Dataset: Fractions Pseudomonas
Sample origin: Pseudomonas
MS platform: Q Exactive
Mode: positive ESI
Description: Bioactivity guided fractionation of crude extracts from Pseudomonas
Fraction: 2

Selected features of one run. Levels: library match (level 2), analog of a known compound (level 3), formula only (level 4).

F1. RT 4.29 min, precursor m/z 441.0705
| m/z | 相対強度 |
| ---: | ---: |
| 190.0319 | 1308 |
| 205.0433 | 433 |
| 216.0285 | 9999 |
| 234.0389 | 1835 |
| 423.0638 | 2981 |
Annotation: The ion is best explained as C17H10FN8O6+.
Peak formulas, by exact mass: 216.0285 = C11H6NO4+

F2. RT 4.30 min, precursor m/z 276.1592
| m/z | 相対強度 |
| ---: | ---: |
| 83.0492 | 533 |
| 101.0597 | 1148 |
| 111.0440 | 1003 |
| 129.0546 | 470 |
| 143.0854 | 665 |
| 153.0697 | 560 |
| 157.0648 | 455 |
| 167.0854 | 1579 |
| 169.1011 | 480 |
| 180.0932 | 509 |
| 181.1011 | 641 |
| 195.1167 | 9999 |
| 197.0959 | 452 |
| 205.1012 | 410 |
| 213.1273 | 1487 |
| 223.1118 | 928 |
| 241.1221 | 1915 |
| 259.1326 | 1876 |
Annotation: Composition C16H22NO3+; not identified further. Estimated probability 1.00.
Peak formulas, by exact mass: 259.1326 = C16H19O3+ (NH3 lost); 241.1221 = C16H17O2+ (H2O + NH3 lost); 223.1118 = C16H15O+ (2 H2O + NH3 lost); 213.1273 = C15H17O+ (CH5NO2 lost); 205.1012 = C16H13+ (H9NO3 lost); 197.0959 = C14H13O+ (C2H9NO2 lost); 195.1167 = C15H15+ (CH7NO3 lost); 181.1011 = C14H13+ (C2H9NO3 lost); 169.1011 = C13H13+; 167.0854 = C13H11+; 157.0648 = C11H9O+; 143.0854 = C11H11+; 129.0546 = C6H9O3+; 111.0440 = C6H7O2+; 101.0597 = C5H9O2+; 83.0492 = C5H7O+

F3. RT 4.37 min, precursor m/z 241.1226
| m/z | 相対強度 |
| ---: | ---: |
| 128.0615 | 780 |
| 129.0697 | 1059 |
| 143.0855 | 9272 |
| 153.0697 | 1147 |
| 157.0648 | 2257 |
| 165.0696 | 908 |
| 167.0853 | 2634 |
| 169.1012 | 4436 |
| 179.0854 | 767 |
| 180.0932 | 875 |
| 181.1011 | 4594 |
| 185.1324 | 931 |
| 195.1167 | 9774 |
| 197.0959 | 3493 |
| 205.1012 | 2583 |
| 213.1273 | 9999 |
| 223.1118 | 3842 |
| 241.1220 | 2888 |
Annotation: Composition C16H17O2+; not identified further. Estimated probability 1.00.
Peak formulas, by exact mass: 241.1220 = precursor; 223.1118 = C16H15O+ (H2O lost); 213.1273 = C15H17O+ (CO lost); 205.1012 = C16H13+ (2 H2O lost); 197.0959 = C14H13O+ (C2H4O lost); 195.1167 = C15H15+ (CH2O2 lost); 185.1324 = C14H17+ (C2O2 lost); 181.1011 = C14H13+ (C2H4O2 lost); 179.0854 = C14H11+ (C2H6O2 lost); 169.1012 = C13H13+ (C3H4O2 lost); 167.0853 = C13H11+ (C3H6O2 lost); 165.0696 = C13H9+ (C3H8O2 lost); 157.0648 = C11H9O+ (C5H8O lost); 153.0697 = C12H9+ (C4H8O2 lost); 143.0855 = C11H11+ (C5H6O2 lost); 129.0697 = C10H9+

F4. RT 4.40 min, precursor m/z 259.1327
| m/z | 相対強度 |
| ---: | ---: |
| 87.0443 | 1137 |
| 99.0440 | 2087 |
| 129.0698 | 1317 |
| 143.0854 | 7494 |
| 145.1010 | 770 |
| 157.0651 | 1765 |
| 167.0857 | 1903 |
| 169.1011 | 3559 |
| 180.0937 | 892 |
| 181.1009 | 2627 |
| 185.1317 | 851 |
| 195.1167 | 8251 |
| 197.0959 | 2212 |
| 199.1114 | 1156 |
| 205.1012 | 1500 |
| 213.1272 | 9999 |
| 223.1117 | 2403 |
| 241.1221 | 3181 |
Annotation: Ion C16H19O3+, likely [M+H]+ of C16H18O3; structure open. Estimated probability 0.77.
Peak formulas, by exact mass: 241.1221 = C16H17O2+ (H2O lost); 223.1117 = C16H15O+ (2 H2O lost); 213.1272 = C15H17O+ (CH2O2 lost); 205.1012 = C16H13+ (3 H2O lost); 199.1114 = C14H15O+ (C2H4O2 lost); 197.0959 = C14H13O+ (C2H6O2 lost); 195.1167 = C15H15+ (CH2O2 + H2O lost); 185.1317 = C14H17+ (C2H2O3 lost); 181.1009 = C14H13+ (C2H6O3 lost); 169.1011 = C13H13+ (C3H6O3 lost); 167.0857 = C13H11+ (C3H8O3 lost); 157.0651 = C11H9O+; 145.1010 = C11H13+; 143.0854 = C11H11+; 129.0698 = C10H9+; 99.0440 = C5H7O2+; 87.0443 = C4H7O2+

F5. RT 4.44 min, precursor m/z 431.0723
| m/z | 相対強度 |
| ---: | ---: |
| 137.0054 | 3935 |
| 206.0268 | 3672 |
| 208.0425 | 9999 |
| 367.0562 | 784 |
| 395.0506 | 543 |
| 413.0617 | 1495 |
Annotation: Ion C20H19N2O5S2+, likely [M+H]+ of C20H18N2O5S2; structure open. Estimated probability 0.91.
Peak formulas, by exact mass: 413.0617 = C20H17N2O4S2+ (H2O lost); 395.0506 = C20H15N2O3S2+ (2 H2O lost); 367.0562 = C19H15N2O2S2+ (CH2O2 + H2O lost); 208.0425 = C10H10NO2S+; 206.0268 = C10H8NO2S+; 137.0054 = C7H5OS+

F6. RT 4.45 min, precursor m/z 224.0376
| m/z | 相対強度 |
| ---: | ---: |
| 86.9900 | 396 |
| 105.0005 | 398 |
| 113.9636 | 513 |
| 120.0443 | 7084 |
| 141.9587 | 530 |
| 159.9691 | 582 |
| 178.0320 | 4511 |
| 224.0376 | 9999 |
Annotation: Putatively Dihydroaeruginoic acid (C10H9NO3S, [M+H]+): O=C(O)C1CSC(c2ccccc2O)=N1.
Peak formulas, by exact mass: 224.0376 = precursor; 178.0320 = C9H8NOS+ (CH2O2 lost); 120.0443 = C7H6NO+; 105.0005 = C3H5O2S+; 86.9900 = C3H3OS+

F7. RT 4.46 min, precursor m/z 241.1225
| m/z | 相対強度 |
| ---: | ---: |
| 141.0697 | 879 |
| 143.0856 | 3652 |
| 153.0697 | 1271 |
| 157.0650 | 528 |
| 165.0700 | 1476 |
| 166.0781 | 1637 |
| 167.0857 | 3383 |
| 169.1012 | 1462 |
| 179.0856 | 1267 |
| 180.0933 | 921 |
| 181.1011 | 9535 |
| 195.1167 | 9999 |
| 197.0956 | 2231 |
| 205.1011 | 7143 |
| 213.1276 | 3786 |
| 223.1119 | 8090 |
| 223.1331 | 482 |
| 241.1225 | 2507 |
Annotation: Composition C16H17O2+; not identified further. Estimated probability 1.00.
Peak formulas, by exact mass: 241.1225 = precursor; 223.1119 = C16H15O+ (H2O lost); 213.1276 = C15H17O+ (CO lost); 205.1011 = C16H13+ (2 H2O lost); 197.0956 = C14H13O+ (C2H4O lost); 195.1167 = C15H15+ (CH2O2 lost); 181.1011 = C14H13+ (C2H4O2 lost); 179.0856 = C14H11+ (C2H6O2 lost); 169.1012 = C13H13+ (C3H4O2 lost); 167.0857 = C13H11+ (C3H6O2 lost); 166.0781 = C13H10+•; 165.0700 = C13H9+ (C3H8O2 lost); 157.0650 = C11H9O+ (C5H8O lost); 153.0697 = C12H9+ (C4H8O2 lost); 143.0856 = C11H11+ (C5H6O2 lost); 141.0697 = C11H9+

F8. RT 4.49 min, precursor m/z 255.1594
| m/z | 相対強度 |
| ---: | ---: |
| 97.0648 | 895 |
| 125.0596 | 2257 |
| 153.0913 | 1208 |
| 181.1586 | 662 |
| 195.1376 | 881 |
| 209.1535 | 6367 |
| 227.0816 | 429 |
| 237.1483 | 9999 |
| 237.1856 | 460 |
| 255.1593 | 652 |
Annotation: Ion C14H23O4+, likely [M+H]+ of C14H22O4; structure open. Estimated probability 0.96.
Peak formulas, by exact mass: 255.1593 = precursor; 237.1483 = C14H21O3+ (H2O lost); 209.1535 = C13H21O2+ (CH2O2 lost); 195.1376 = C12H19O2+ (C2H4O2 lost); 181.1586 = C12H21O+ (C2H2O3 lost); 153.0913 = C9H13O2+; 125.0596 = C7H9O2+; 97.0648 = C6H9O+

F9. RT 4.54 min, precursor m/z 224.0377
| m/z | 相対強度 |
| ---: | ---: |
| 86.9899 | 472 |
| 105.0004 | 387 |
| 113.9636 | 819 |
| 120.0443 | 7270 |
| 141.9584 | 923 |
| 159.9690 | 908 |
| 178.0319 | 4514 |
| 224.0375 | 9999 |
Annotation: Putatively Dihydroaeruginoic acid (C10H9NO3S, [M+H]+): O=C(O)C1CSC(c2ccccc2O)=N1.
Peak formulas, by exact mass: 224.0375 = precursor; 178.0319 = C9H8NOS+ (CH2O2 lost); 120.0443 = C7H6NO+; 105.0004 = C3H5O2S+; 86.9899 = C3H3OS+

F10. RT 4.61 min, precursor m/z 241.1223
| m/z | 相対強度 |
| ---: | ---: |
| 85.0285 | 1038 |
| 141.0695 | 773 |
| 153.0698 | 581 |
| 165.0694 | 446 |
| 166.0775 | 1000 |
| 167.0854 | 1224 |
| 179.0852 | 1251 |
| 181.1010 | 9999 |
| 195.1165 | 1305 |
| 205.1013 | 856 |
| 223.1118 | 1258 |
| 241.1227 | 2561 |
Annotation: Composition C16H17O2+; not identified further. Estimated probability 1.00.
Peak formulas, by exact mass: 241.1227 = precursor; 223.1118 = C16H15O+ (H2O lost); 205.1013 = C16H13+ (2 H2O lost); 195.1165 = C15H15+ (CH2O2 lost); 181.1010 = C14H13+ (C2H4O2 lost); 179.0852 = C14H11+ (C2H6O2 lost); 167.0854 = C13H11+ (C3H6O2 lost); 166.0775 = C13H10+•; 165.0694 = C13H9+ (C3H8O2 lost); 153.0698 = C12H9+ (C4H8O2 lost); 141.0695 = C11H9+; 85.0285 = C4H5O2+

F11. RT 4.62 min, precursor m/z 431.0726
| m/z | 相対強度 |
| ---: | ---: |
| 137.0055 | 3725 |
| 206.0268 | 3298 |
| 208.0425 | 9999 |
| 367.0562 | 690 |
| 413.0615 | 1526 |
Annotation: Ion C20H19N2O5S2+, likely [M+H]+ of C20H18N2O5S2; structure open. Estimated probability 0.91.
Peak formulas, by exact mass: 413.0615 = C20H17N2O4S2+ (H2O lost); 367.0562 = C19H15N2O2S2+ (CH2O2 + H2O lost); 208.0425 = C10H10NO2S+; 206.0268 = C10H8NO2S+; 137.0055 = C7H5OS+

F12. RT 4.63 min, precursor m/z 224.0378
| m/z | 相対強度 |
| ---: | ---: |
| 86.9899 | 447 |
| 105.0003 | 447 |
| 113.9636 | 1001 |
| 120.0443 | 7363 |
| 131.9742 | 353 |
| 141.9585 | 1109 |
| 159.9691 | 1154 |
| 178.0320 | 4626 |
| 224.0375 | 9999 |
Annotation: C10H9NO3S, seen as [M+H]+. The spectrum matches Dihydroaeruginoic acid, O=C(O)C1CSC(c2ccccc2O)=N1 (MSI level 2).
Peak formulas, by exact mass: 224.0375 = precursor; 178.0320 = C9H8NOS+ (CH2O2 lost); 120.0443 = C7H6NO+; 105.0003 = C3H5O2S+; 86.9899 = C3H3OS+

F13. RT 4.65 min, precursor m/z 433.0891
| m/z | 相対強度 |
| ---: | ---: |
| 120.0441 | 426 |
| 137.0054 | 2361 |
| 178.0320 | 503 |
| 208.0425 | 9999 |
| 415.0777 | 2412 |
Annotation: Ion C20H21N2O5S2+, likely [M+H]+ of C20H20N2O5S2; structure open. Class: Phenols. Estimated probability 0.98.
Peak formulas, by exact mass: 415.0777 = C20H19N2O4S2+ (H2O lost); 208.0425 = C10H10NO2S+; 178.0320 = C9H8NOS+; 137.0054 = C7H5OS+; 120.0441 = C7H6NO+

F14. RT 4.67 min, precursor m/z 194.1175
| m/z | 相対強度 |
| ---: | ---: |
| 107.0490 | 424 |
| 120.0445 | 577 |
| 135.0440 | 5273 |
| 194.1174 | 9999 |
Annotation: Ion C11H16NO2+, likely [M+H]+ of C11H15NO2; structure open. Estimated probability 0.92.
Peak formulas, by exact mass: 194.1174 = precursor; 135.0440 = C8H7O2+ (C3H9N lost); 120.0445 = C7H6NO+ (C4H10O lost); 107.0490 = C7H7O+ (C4H9NO lost)
Ranked candidates for C11H15NO2 [M+H]+: CNC(C)Cc1cccc(C(=O)O)c1 (in silico) (0.10); 1,3-Benzodioxolylbutanamine, CCC(N)Cc1ccc2c(c1)OCO2 (0.06); other (0.84)

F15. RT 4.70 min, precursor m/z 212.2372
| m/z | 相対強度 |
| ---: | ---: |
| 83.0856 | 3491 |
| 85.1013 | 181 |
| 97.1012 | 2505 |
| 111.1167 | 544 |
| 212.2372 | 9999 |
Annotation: Composition C14H30N+; not identified further. Estimated probability 1.00.
Peak formulas, by exact mass: 212.2372 = precursor; 111.1167 = C8H15+; 97.1012 = C7H13+; 85.1013 = C6H13+; 83.0856 = C6H11+

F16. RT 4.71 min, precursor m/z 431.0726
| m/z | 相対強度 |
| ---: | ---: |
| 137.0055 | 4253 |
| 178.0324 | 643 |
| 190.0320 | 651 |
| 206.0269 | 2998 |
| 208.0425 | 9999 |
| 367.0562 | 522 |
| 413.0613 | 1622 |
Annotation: Ion C20H19N2O5S2+, likely [M+H]+ of C20H18N2O5S2; structure open. Estimated probability 0.91.
Peak formulas, by exact mass: 413.0613 = C20H17N2O4S2+ (H2O lost); 367.0562 = C19H15N2O2S2+ (CH2O2 + H2O lost); 208.0425 = C10H10NO2S+; 206.0269 = C10H8NO2S+; 190.0320 = C10H8NOS+; 178.0324 = C9H8NOS+; 137.0055 = C7H5OS+

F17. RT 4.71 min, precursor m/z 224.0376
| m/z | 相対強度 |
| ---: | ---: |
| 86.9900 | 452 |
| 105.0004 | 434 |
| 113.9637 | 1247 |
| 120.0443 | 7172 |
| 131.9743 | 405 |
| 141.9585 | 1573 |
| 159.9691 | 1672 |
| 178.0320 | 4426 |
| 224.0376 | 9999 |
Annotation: Level 3: C10H9NO3S | [M+H]+ | Dihydroaeruginoic acid or isomer | O=C(O)C1CSC(c2ccccc2O)=N1.
Peak formulas, by exact mass: 224.0376 = precursor; 178.0320 = C9H8NOS+ (CH2O2 lost); 120.0443 = C7H6NO+; 105.0004 = C3H5O2S+; 86.9900 = C3H3OS+

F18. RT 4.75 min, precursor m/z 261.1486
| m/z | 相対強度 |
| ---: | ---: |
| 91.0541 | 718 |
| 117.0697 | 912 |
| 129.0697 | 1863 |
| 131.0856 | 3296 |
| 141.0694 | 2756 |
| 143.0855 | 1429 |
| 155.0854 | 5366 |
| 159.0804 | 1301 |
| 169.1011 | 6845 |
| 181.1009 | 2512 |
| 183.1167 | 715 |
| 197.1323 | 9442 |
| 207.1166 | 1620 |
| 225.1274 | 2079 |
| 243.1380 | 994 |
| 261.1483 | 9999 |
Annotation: Composition C16H21O3+; not identified further. Estimated probability 1.00.
Peak formulas, by exact mass: 261.1483 = precursor; 243.1380 = C16H19O2+ (H2O lost); 225.1274 = C16H17O+ (2 H2O lost); 207.1166 = C16H15+ (3 H2O lost); 197.1323 = C15H17+ (CH2O2 + H2O lost); 183.1167 = C14H15+ (C2H6O3 lost); 181.1009 = C14H13+ (C2H8O3 lost); 169.1011 = C13H13+ (C3H8O3 lost); 159.0804 = C11H11O+; 155.0854 = C12H11+; 143.0855 = C11H11+; 141.0694 = C11H9+; 131.0856 = C10H11+; 129.0697 = C10H9+; 117.0697 = C9H9+; 91.0541 = C7H7+

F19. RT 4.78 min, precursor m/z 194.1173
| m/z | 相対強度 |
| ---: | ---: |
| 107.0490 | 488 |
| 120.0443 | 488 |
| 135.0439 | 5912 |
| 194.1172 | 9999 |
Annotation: Composition C11H16NO2+; not identified further. Estimated probability 0.99.
Peak formulas, by exact mass: 194.1172 = precursor; 135.0439 = C8H7O2+ (C3H9N lost); 120.0443 = C7H6NO+ (C4H10O lost); 107.0490 = C7H7O+ (C4H9NO lost)

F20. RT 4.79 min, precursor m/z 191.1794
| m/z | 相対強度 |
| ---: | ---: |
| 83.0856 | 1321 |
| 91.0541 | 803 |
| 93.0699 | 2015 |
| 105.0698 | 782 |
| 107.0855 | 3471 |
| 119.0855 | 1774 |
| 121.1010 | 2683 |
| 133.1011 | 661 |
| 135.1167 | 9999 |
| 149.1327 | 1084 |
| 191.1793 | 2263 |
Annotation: Composition C14H23+; not identified further. Possibly formed in the source. Estimated probability 1.00.
Peak formulas, by exact mass: 191.1793 = precursor; 149.1327 = C11H17+ (C3H6 lost); 135.1167 = C10H15+ (C4H8 lost); 133.1011 = C10H13+ (C4H10 lost); 121.1010 = C9H13+ (C5H10 lost); 119.0855 = C9H11+ (C5H12 lost); 107.0855 = C8H11+ (C6H12 lost); 105.0698 = C8H9+ (C6H14 lost); 93.0699 = C7H9+ (C7H14 lost); 91.0541 = C7H7+; 83.0856 = C6H11+

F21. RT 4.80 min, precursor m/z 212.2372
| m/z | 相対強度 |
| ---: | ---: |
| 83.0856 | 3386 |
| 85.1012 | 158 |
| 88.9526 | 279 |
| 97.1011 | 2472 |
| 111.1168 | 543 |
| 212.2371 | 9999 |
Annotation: Composition C14H30N+; not identified further. Estimated probability 1.00.
Peak formulas, by exact mass: 212.2371 = precursor; 111.1168 = C8H15+; 97.1011 = C7H13+; 85.1012 = C6H13+; 83.0856 = C6H11+

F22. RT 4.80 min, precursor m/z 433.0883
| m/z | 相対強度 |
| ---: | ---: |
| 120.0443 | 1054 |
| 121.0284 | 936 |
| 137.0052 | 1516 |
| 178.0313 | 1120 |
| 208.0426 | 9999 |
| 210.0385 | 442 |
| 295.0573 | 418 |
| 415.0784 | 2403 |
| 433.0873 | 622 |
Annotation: Ion C20H21N2O5S2+, likely [M+H]+ of C20H20N2O5S2; structure open. Estimated probability 0.98.
Peak formulas, by exact mass: 433.0873 = precursor; 415.0784 = C20H19N2O4S2+ (H2O lost); 295.0573 = C13H15N2O2S2+; 208.0426 = C10H10NO2S+; 178.0313 = C9H8NOS+; 137.0052 = C7H5OS+; 121.0284 = C7H5O2+; 120.0443 = C7H6NO+

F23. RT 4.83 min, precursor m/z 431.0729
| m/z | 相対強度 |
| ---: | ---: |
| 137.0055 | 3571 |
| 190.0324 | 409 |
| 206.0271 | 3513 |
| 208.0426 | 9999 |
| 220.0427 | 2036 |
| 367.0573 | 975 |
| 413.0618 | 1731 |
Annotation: Ion C20H19N2O5S2+, likely [M+H]+ of C20H18N2O5S2; structure open. Estimated probability 0.91.
Peak formulas, by exact mass: 413.0618 = C20H17N2O4S2+ (H2O lost); 367.0573 = C19H15N2O2S2+ (CH2O2 + H2O lost); 220.0427 = C11H10NO2S+; 208.0426 = C10H10NO2S+; 206.0271 = C10H8NO2S+; 190.0324 = C10H8NOS+; 137.0055 = C7H5OS+

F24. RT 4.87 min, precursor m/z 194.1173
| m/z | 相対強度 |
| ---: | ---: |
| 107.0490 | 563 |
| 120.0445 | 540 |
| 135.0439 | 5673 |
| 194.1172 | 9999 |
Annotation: Composition C11H16NO2+; not identified further. Estimated probability 0.99.
Peak formulas, by exact mass: 194.1172 = precursor; 135.0439 = C8H7O2+ (C3H9N lost); 120.0445 = C7H6NO+ (C4H10O lost); 107.0490 = C7H7O+ (C4H9NO lost)

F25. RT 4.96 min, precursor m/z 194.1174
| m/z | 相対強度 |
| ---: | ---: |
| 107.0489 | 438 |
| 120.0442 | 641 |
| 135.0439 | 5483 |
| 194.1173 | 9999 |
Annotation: Composition C11H16NO2+; not identified further. Estimated probability 0.99.
Peak formulas, by exact mass: 194.1173 = precursor; 135.0439 = C8H7O2+ (C3H9N lost); 120.0442 = C7H6NO+ (C4H10O lost); 107.0489 = C7H7O+ (C4H9NO lost)
Ranked candidates for C11H16NO2 [M]+: (4-carboxyphenyl)methyl-trimethylazanium, C[N+](C)(C)Cc1ccc(C(=O)O)cc1 (0.15); C[N+](C)(C)CC(=O)c1ccc(O)cc1 (in silico) (0.07); other (0.78)

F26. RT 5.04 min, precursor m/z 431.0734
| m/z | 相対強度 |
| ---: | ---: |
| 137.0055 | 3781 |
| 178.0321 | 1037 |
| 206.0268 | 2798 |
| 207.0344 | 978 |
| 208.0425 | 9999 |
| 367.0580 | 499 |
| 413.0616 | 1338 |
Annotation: Ion C20H19N2O5S2+, likely [M+H]+ of C20H18N2O5S2; structure open. Estimated probability 0.91.
Peak formulas, by exact mass: 413.0616 = C20H17N2O4S2+ (H2O lost); 367.0580 = C19H15N2O2S2+ (CH2O2 + H2O lost); 208.0425 = C10H10NO2S+; 206.0268 = C10H8NO2S+; 178.0321 = C9H8NOS+; 137.0055 = C7H5OS+

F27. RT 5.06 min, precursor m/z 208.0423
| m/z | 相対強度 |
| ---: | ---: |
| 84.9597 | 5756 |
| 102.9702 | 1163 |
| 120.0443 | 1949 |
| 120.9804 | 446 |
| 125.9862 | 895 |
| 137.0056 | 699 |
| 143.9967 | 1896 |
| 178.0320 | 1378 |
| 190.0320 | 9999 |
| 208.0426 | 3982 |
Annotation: Composition C10H10NO2S+; not identified further. Possibly formed in the source. Estimated probability 0.95.
Peak formulas, by exact mass: 208.0426 = precursor; 190.0320 = C10H8NOS+ (H2O lost); 178.0320 = C9H8NOS+ (CH2O lost); 137.0056 = C7H5OS+ (C3H5NO lost); 120.0443 = C7H6NO+ (C3H4OS lost)

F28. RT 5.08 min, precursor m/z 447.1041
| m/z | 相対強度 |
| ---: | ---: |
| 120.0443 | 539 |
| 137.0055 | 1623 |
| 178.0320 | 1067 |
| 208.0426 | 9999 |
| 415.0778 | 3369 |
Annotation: Ion C21H23N2O5S2+, likely [M+H]+ of C21H22N2O5S2; structure open. Estimated probability 0.99.
Peak formulas, by exact mass: 415.0778 = C20H19N2O4S2+ (CH4O lost); 208.0426 = C10H10NO2S+; 178.0320 = C9H8NOS+; 137.0055 = C7H5OS+; 120.0443 = C7H6NO+

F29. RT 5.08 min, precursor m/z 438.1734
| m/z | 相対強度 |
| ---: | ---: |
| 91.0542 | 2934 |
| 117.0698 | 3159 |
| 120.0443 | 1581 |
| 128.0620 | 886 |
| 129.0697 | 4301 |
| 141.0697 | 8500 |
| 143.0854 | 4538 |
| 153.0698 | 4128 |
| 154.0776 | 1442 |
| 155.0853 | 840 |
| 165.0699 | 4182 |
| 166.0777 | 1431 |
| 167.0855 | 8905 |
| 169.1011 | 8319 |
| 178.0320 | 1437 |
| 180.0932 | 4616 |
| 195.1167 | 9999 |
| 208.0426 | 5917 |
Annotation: Composition C25H28NO4S+; not identified further. Estimated probability 0.96.
Peak formulas, by exact mass: 208.0426 = C10H10NO2S+; 195.1167 = C15H15+; 180.0932 = C14H12+•; 178.0320 = C9H8NOS+; 169.1011 = C13H13+; 167.0855 = C13H11+; 166.0777 = C13H10+•; 165.0699 = C13H9+; 155.0853 = C12H11+; 154.0776 = C12H10+•; 153.0698 = C12H9+; 143.0854 = C11H11+; 141.0697 = C11H9+; 129.0697 = C10H9+; 120.0443 = C7H6NO+; 117.0698 = C9H9+; 91.0542 = C7H7+
